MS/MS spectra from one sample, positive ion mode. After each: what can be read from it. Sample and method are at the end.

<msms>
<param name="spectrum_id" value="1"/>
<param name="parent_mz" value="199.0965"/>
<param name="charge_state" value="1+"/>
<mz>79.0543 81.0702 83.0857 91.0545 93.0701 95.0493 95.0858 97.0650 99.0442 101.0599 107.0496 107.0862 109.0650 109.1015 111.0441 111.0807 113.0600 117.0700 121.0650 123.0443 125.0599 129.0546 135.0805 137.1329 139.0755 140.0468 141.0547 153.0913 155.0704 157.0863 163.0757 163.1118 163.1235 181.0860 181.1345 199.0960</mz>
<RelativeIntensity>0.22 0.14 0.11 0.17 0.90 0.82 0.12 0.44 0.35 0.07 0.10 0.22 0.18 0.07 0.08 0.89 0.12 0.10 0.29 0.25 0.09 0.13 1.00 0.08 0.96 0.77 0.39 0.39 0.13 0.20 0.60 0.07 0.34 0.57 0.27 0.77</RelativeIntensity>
<assignment>"C6H7+ (C4H8O4 lost)" "C6H9+ (C4H6O4 lost)" "C6H11+ (C4H4O4 lost)" "C7H7+ (C3H8O4 lost)" "C7H9+ (C3H6O4 lost)" "C6H7O+ (C4H8O3 lost)" "C7H11+ (C3H4O4 lost)" "C6H9O+ (C4H6O3 lost)" "C5H7O2+ (C5H8O2 lost)" "C5H9O2+ (C5H6O2 lost)" "C7H7O+ (C3H8O3 lost)" "C8H11+ (C2H4O4 lost)" "C7H9O+ (C3H6O3 lost)" "C8H13+ (C2H2O4 lost)" "C6H7O2+ (C4H8O2 lost)" "C7H11O+ (C3H4O3 lost)" "C6H9O2+ (C4H6O2 lost)" "C9H9+ (CH6O4 lost)" "C8H9O+ (C2H6O3 lost)" "C7H7O2+ (C3H8O2 lost)" "C7H9O2+ (C3H6O2 lost)" "C6H9O3+ (C4H6O lost)" "C9H11O+ (CH2O2 + H2O lost)" "" "C8H11O2+ (C2H4O2 lost)" "C7H8O3+•" "C7H9O3+ (C3H6O lost)" "C9H13O2+ (CH2O2 lost)" "C8H11O3+ (C2H4O lost)" "C8H13O3+ (C2H2O lost)" "C10H11O2+ (2 H2O lost)" "" "" "C10H13O3+ (H2O lost)" "" "C10H15O4+ (precursor)"</assignment>
</msms>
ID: Likely formula C10H14O4 ([M+H]+, ion C10H15O4+). Retention 106 s.

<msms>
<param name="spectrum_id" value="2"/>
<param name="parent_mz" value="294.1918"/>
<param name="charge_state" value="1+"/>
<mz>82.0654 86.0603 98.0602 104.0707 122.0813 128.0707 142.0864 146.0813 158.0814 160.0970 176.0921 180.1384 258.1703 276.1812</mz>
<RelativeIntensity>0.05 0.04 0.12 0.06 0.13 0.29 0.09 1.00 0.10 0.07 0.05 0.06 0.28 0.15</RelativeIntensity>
<assignment>"C5H8N+" "C4H8NO+" "C5H8NO+ (C8H20O5 lost)" "C4H10NO2+ (C9H18O4 lost)" "C4H12NO3+ (C9H16O3 lost)" "C6H10NO2+ (C7H18O4 lost)" "C7H12NO2+ (C6H16O4 lost)" "C6H12NO3+ (C7H16O3 lost)" "C7H12NO3+ (C6H16O3 lost)" "C7H14NO3+ (C6H14O3 lost)" "C7H14NO4+ (C6H14O2 lost)" "C11H18NO+ (C2H10O5 lost)" "C13H24NO4+ (2 H2O lost)" "C13H26NO5+ (H2O lost)"</assignment>
</msms>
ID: Composition C13H28NO6+; not identified further. Retention 109 s.

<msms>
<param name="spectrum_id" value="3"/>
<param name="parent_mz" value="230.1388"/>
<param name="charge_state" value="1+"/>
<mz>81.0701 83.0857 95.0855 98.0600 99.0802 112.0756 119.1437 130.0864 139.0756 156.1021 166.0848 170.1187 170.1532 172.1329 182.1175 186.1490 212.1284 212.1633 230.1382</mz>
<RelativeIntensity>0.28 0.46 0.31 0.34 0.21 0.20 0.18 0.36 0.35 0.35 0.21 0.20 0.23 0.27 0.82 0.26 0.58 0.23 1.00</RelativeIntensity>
<assignment>"C6H9+ (C5H11NO4 lost)" "C6H11+ (C5H9NO4 lost)" "C7H11+ (C4H9NO4 lost)" "C5H8NO+ (C6H12O3 lost)" "C6H11O+ (C5H9NO3 lost)" "C6H10NO+ (C5H10O3 lost)" "" "C6H12NO2+ (C5H8O2 lost)" "C8H11O2+ (C3H9NO2 lost)" "C8H14NO2+ (C3H6O2 lost)" "" "C9H16NO2+ (C2H4O2 lost)" "" "C9H18NO2+ (C2H2O2 lost)" "C10H16NO2+ (CH4O2 lost)" "C10H20NO2+ (CO2 lost)" "C11H18NO3+ (H2O lost)" "" "C11H20NO4+ (precursor)"</assignment>
</msms>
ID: Likely formula C11H19NO4 ([M+H]+, ion C11H20NO4+). Likely class: Carboxylic acids and derivatives. Retention 109 s.
Possible structures for C11H19NO4 [M+H]+ (probability): Boc-isonipecotic acid, CC(C)(C)OC(=O)N1CCC(C(=O)O)CC1: 17%; CC(C)C1OCN2C(=O)C(C)C(O)C12CO: 4%; not listed: 79%

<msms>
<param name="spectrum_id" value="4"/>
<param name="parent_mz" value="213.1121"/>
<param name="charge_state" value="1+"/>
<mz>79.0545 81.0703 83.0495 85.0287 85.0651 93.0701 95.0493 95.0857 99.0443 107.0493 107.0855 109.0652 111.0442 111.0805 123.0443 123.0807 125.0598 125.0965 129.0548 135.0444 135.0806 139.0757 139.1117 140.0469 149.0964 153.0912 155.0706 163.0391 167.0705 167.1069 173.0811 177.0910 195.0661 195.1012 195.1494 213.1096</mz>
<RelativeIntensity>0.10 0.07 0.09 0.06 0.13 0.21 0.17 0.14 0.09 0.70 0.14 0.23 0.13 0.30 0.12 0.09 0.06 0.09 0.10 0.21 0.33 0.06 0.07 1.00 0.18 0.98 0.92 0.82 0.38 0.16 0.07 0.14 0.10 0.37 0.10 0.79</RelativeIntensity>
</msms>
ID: Unassigned. Retention 110 s.

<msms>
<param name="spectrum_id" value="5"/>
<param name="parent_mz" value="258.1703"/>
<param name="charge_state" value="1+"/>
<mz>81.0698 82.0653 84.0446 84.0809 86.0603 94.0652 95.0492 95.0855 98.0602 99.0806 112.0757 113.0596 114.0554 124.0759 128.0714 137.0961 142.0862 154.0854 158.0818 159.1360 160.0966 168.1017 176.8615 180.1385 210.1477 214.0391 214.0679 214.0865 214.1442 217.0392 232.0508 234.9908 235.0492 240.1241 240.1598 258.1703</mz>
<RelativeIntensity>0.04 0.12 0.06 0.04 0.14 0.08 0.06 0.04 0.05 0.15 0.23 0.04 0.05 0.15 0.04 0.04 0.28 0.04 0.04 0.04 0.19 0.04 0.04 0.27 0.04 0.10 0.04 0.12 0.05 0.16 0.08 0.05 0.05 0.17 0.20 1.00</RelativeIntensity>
<assignment>"C6H9+ (C7H15NO4 lost)" "C5H8N+ (C8H16O4 lost)" "C4H6NO+ (C9H18O3 lost)" "C5H10N+ (C8H14O4 lost)" "C4H8NO+ (C9H16O3 lost)" "C6H8N+ (C7H16O4 lost)" "C6H7O+ (C7H17NO3 lost)" "C7H11+ (C6H13NO4 lost)" "C5H8NO+ (C8H16O3 lost)" "C6H11O+ (C7H13NO3 lost)" "C6H10NO+ (C7H14O3 lost)" "C6H9O2+ (C7H15NO2 lost)" "C5H8NO2+ (C8H16O2 lost)" "C7H10NO+ (C6H14O3 lost)" "C6H10NO2+ (C7H14O2 lost)" "C9H13O+ (C4H11NO3 lost)" "C7H12NO2+ (C6H12O2 lost)" "" "C7H12NO3+ (C6H12O lost)" "" "C7H14NO3+ (C6H10O lost)" "C9H14NO2+ (C4H10O2 lost)" "" "C11H18NO+ (C2H6O3 lost)" "" "" "" "" "C11H20NO3+ (C2H4O lost)" "" "" "" "" "" "C13H22NO3+ (H2O lost)" "C13H24NO4+ (precursor)"</assignment>
</msms>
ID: Tentative composition C13H24NO4+. Retention 110 s.

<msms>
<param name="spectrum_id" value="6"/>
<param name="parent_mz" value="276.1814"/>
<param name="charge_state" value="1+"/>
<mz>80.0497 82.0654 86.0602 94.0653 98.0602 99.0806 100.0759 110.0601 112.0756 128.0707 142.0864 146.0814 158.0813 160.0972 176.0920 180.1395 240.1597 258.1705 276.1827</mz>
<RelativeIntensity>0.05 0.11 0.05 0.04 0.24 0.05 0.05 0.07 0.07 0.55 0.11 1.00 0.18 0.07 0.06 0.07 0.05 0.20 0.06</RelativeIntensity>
<assignment>"C5H6N+ (C8H20O5 lost)" "C5H8N+ (C8H18O5 lost)" "C4H8NO+ (C9H18O4 lost)" "C6H8N+ (C7H18O5 lost)" "C5H8NO+ (C8H18O4 lost)" "C6H11O+ (C7H15NO4 lost)" "C5H10NO+ (C8H16O4 lost)" "C6H8NO+ (C7H18O4 lost)" "C6H10NO+ (C7H16O4 lost)" "C6H10NO2+ (C7H16O3 lost)" "C7H12NO2+ (C6H14O3 lost)" "C6H12NO3+ (C7H14O2 lost)" "C7H12NO3+ (C6H14O2 lost)" "C7H14NO3+ (C6H12O2 lost)" "C7H14NO4+ (C6H12O lost)" "" "C13H22NO3+ (2 H2O lost)" "C13H24NO4+ (H2O lost)" "C13H26NO5+ (precursor)"</assignment>
</msms>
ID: Composition C13H26NO5+; not identified further. Retention 112 s.

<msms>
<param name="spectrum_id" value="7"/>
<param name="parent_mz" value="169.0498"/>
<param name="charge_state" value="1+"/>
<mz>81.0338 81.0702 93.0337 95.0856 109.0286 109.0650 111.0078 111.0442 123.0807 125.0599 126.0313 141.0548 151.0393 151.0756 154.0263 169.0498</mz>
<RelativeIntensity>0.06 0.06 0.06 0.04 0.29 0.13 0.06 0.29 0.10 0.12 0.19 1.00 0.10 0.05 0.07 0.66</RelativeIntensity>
<assignment>"C5H5O+ (C3H4O3 lost)" "C6H9+ (C2O4 lost)" "C6H5O+ (C2H4O3 lost)" "" "C6H5O2+ (C2H4O2 lost)" "" "C5H3O3+ (C3H6O lost)" "C6H7O2+ (C2H2O2 lost)" "" "C7H9O2+ (CO2 lost)" "C6H6O3+•" "C7H9O3+ (CO lost)" "C8H7O3+ (H2O lost)" "" "" "C8H9O4+ (precursor)"</assignment>
</msms>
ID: Composition C8H9O4+; not identified further. Retention 112 s.

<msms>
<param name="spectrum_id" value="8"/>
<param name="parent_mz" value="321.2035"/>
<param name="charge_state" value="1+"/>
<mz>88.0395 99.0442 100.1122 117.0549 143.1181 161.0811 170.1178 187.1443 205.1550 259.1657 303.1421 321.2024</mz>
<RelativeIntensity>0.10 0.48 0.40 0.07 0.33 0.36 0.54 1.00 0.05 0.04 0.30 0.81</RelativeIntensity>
<assignment>"C3H6NO2+" "C5H7O2+" "C6H14N+" "C5H9O3+" "C7H15N2O+ (C7H14O5 lost)" "C7H13O4+ (C7H16N2O2 lost)" "C9H16NO2+ (C5H13NO4 lost)" "C9H19N2O2+ (C5H10O4 lost)" "C9H21N2O3+ (C5H8O3 lost)" "C12H23N2O4+ (C2H6O2 lost)" "" "C14H29N2O6+ (precursor)"</assignment>
</msms>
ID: Likely formula C14H28N2O6 ([M+H]+, ion C14H29N2O6+). Retention 114 s.

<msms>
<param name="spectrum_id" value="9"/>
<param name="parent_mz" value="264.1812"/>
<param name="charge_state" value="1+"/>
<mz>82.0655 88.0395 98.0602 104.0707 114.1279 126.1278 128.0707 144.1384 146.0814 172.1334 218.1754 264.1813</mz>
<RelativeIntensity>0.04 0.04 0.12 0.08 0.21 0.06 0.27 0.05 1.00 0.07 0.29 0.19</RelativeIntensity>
<assignment>"C5H8N+ (C7H18O5 lost)" "C3H6NO2+ (C9H20O3 lost)" "C5H8NO+ (C7H18O4 lost)" "C4H10NO2+ (C8H16O3 lost)" "C7H16N+ (C5H10O5 lost)" "C8H16N+ (C4H10O5 lost)" "C6H10NO2+ (C6H16O3 lost)" "C8H18NO+ (C4H8O4 lost)" "C6H12NO3+ (C6H14O2 lost)" "C9H18NO2+ (C3H8O3 lost)" "C11H24NO3+ (CH2O2 lost)" "C12H26NO5+ (precursor)"</assignment>
</msms>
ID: Likely formula C12H25NO5 ([M+H]+, ion C12H26NO5+). Retention 115 s.

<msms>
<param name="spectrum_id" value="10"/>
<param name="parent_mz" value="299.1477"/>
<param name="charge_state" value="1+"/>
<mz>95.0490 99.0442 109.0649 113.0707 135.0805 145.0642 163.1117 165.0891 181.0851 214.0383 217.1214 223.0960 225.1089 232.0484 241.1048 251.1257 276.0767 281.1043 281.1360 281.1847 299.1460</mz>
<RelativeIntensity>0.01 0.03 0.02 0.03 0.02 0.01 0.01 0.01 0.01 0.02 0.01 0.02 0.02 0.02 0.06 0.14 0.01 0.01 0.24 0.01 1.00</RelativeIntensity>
<assignment>"C6H7O+" "C5H7O2+" "C7H9O+ (C6H15NaO5 lost)" "" "C9H11O+ (C4H13NaO5 lost)" "C10H9O+ (C3H15NaO5 lost)" "C11H15O+ (C2H9NaO5 lost)" "C8H14NaO2+ (C5H10O4 lost)" "" "" "" "" "" "" "C10H18NaO5+ (C3H6O lost)" "C12H20NaO4+ (CH4O2 lost)" "" "" "C13H22NaO5+ (H2O lost)" "" "C13H24NaO6+ (precursor)"</assignment>
</msms>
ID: Likely formula C13H24O6 ([M+Na]+, ion C13H24NaO6+). Retention 115 s.

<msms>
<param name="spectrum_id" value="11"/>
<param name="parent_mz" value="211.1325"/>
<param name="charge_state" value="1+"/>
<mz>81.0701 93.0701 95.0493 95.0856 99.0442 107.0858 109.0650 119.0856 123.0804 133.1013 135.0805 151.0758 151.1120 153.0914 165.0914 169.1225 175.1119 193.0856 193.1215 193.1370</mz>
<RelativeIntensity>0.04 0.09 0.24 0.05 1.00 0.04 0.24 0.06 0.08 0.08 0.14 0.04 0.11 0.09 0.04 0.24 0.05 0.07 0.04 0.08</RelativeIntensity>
<assignment>"C6H9+ (C6H10O3 lost)" "C7H9+ (C5H10O3 lost)" "C6H7O+ (C6H12O2 lost)" "C7H11+ (C5H8O3 lost)" "C5H7O2+ (C7H12O lost)" "C8H11+ (C4H8O3 lost)" "C7H9O+ (C5H10O2 lost)" "C9H11+ (C3H8O3 lost)" "C8H11O+ (C4H8O2 lost)" "C10H13+ (C2H6O3 lost)" "C9H11O+ (C3H8O2 lost)" "C9H11O2+ (C3H8O lost)" "C10H15O+ (C2H4O2 lost)" "C9H13O2+ (C3H6O lost)" "C10H13O2+ (C2H6O lost)" "C10H17O2+ (C2H2O lost)" "C12H15O+ (2 H2O lost)" "" "" ""</assignment>
</msms>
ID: Composition C12H19O3+; not identified further. Retention 116 s.

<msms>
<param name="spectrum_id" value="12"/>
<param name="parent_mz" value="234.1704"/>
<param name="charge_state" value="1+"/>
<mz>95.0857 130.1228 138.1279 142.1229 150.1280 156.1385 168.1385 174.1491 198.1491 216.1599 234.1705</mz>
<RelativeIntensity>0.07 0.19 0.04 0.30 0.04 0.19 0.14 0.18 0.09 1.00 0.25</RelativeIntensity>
<assignment>"C7H11+ (C4H13NO4 lost)" "C7H16NO+ (C4H8O3 lost)" "C9H16N+ (C2H8O4 lost)" "C8H16NO+ (C3H8O3 lost)" "C10H16N+ (CH8O4 lost)" "C9H18NO+ (C2H6O3 lost)" "C10H18NO+ (CH6O3 lost)" "C9H20NO2+ (C2H4O2 lost)" "C11H20NO2+ (2 H2O lost)" "C11H22NO3+ (H2O lost)" "C11H24NO4+ (precursor)"</assignment>
</msms>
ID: Likely formula C11H23NO4 ([M+H]+, ion C11H24NO4+). Retention 117 s.
Possible structures for C11H23NO4 [M+H]+ (probability): CCCCCC(O)C1NC(CO)C(O)C1O: 19%; Sinbaglustat, CCCCCN1CC(O)C(O)C(O)C1CO: 7%; not listed: 74%

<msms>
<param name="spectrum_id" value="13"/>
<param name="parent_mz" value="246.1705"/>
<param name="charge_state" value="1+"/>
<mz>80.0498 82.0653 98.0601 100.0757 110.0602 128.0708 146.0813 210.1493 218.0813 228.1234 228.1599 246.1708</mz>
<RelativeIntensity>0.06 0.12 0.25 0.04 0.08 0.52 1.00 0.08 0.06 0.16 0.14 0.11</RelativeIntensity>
<assignment>"C5H6N+ (C7H18O4 lost)" "C5H8N+ (C7H16O4 lost)" "C5H8NO+ (C7H16O3 lost)" "C5H10NO+ (C7H14O3 lost)" "C6H8NO+ (C6H16O3 lost)" "C6H10NO2+ (C6H14O2 lost)" "C6H12NO3+ (C6H12O lost)" "C12H20NO2+ (2 H2O lost)" "" "" "C12H22NO3+ (H2O lost)" "C12H24NO4+ (precursor)"</assignment>
</msms>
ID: Composition C12H24NO4+; not identified further. Retention 117 s.

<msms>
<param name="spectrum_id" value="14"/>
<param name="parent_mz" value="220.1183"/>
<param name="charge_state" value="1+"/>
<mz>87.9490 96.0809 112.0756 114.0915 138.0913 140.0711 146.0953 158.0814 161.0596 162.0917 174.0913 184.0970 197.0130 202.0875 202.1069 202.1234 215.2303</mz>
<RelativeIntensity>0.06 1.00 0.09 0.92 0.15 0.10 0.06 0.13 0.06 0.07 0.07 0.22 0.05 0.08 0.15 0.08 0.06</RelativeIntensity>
<assignment>"" "C6H10N+ (C3H8O5 lost)" "C6H10NO+ (C3H8O4 lost)" "C6H12NO+ (C3H6O4 lost)" "C8H12NO+ (CH6O4 lost)" "C7H10NO2+ (C2H8O3 lost)" "" "C7H12NO3+ (C2H6O2 lost)" "" "" "" "C9H14NO3+ (2 H2O lost)" "" "" "C9H16NO4+ (H2O lost)" "" ""</assignment>
</msms>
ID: Likely formula C9H17NO5 ([M+H]+, ion C9H18NO5+). Retention 117 s.

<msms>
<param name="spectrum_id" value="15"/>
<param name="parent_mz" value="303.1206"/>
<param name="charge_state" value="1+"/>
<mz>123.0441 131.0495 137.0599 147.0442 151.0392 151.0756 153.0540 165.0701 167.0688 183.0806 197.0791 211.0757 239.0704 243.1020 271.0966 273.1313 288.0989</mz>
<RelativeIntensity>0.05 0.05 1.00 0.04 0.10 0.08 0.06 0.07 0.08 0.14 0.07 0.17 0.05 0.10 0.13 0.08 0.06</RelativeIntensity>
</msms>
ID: Not annotated. Retention 118 s.

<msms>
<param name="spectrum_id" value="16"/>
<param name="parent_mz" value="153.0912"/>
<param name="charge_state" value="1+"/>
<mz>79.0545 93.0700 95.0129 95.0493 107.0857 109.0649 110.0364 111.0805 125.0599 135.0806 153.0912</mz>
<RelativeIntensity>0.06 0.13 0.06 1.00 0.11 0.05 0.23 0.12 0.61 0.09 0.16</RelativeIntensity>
<assignment>"C6H7+ (C3H6O2 lost)" "C7H9+ (C2H4O2 lost)" "C5H3O2+ (C4H10 lost)" "C6H7O+ (C3H6O lost)" "C8H11+ (CH2O2 lost)" "C7H9O+ (C2H4O lost)" "C6H6O2+•" "C7H11O+ (C2H2O lost)" "C7H9O2+ (C2H4 lost)" "C9H11O+ (H2O lost)" "C9H13O2+ (precursor)"</assignment>
</msms>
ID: Composition C9H13O2+; not identified further. Retention 118 s.

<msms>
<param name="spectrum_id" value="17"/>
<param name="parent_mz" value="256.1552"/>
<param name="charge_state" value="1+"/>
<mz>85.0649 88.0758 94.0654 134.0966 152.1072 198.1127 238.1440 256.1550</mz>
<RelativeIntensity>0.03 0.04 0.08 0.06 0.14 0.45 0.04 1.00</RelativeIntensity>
<assignment>"C5H9O+ (C8H13NO3 lost)" "C4H10NO+ (C9H12O3 lost)" "C6H8N+ (C7H14O4 lost)" "C9H12N+ (C4H10O4 lost)" "C9H14NO+ (C4H8O3 lost)" "C10H16NO3+ (C3H6O lost)" "C13H20NO3+ (H2O lost)" "C13H22NO4+ (precursor)"</assignment>
</msms>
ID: Composition C13H22NO4+; not identified further. Retention 119 s.

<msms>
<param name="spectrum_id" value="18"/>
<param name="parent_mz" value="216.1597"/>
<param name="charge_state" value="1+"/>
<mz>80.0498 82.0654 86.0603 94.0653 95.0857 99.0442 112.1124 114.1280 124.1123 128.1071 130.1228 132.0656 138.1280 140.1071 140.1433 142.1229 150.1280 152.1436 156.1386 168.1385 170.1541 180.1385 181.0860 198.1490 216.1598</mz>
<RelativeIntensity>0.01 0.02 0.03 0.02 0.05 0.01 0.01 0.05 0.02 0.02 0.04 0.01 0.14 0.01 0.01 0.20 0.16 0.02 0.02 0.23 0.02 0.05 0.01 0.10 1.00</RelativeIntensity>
<assignment>"C5H6N+ (C6H16O3 lost)" "C5H8N+ (C6H14O3 lost)" "C4H8NO+ (C7H14O2 lost)" "C6H8N+ (C5H14O3 lost)" "C7H11+ (C4H11NO3 lost)" "C5H7O2+ (C6H15NO lost)" "C7H14N+ (C4H8O3 lost)" "C7H16N+ (C4H6O3 lost)" "C8H14N+ (C3H8O3 lost)" "C7H14NO+ (C4H8O2 lost)" "C7H16NO+ (C4H6O2 lost)" "C5H10NO3+ (C6H12 lost)" "C9H16N+ (C2H6O3 lost)" "C8H14NO+ (C3H8O2 lost)" "C9H18N+ (C2H4O3 lost)" "C8H16NO+ (C3H6O2 lost)" "C10H16N+ (CH6O3 lost)" "C10H18N+ (CH2O2 + H2O lost)" "C9H18NO+ (C2H4O2 lost)" "C10H18NO+ (CH4O2 lost)" "C10H20NO+ (CH2O2 lost)" "C11H18NO+ (2 H2O lost)" "" "C11H20NO2+ (H2O lost)" "C11H22NO3+ (precursor)"</assignment>
</msms>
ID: Composition C11H22NO3+; not identified further. Co-elutes with scan 12, which gives this ion as a fragment: possibly formed in the source. Retention 120 s.

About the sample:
Species named by the depositors: Homo sapiens
Acquired on: Q Exactive
Study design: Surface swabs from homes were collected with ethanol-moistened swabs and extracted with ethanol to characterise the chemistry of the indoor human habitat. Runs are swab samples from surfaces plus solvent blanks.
Setting: house
Extract: ethanol
Material: surface swab
Project: Homechem LCMS data
MassIVE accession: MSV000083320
